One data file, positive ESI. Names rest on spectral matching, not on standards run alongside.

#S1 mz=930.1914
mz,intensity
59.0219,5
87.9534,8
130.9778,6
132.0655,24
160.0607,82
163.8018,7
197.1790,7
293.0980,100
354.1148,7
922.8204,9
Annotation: No annotation. It comes off at 26 s.

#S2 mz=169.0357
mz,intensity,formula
70.0403,2,
70.0655,1,
96.0195,1,C3H2N3O+ (loss of C2H3NO2)
98.0349,4,C3H4N3O+ (loss of C2HNO2)
99.0190,1,C3H3N2O2+ (loss of C2H2N2O)
121.0843,2,
126.0300,11,C4H4N3O2+ (loss of HNCO)
141.0409,30,C4H5N4O2+ (loss of CO)
152.0094,9,
169.0359,100,C5H5N4O3+ (precursor)
Annotation: Level 2: Uric acid | C5H4N4O3 | [M+H]+ | O=c1[nH]c(=O)c2[nH]c(=O)[nH]c2[nH]1. It comes off at 27 s.

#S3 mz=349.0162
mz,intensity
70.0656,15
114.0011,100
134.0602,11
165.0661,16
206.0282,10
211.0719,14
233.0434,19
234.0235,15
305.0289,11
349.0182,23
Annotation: Unknown. It comes off at 28 s.

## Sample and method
Organism: Homo sapiens
MS platform: Q Exactive
Study design: The study compares plasma metabolomes between disease states, with matched samples from the same children.
Material: blood plasma
Method: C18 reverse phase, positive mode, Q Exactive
Extract: methanol-water 4:1
Clinical group: Kawasaki disease, acute illness
Data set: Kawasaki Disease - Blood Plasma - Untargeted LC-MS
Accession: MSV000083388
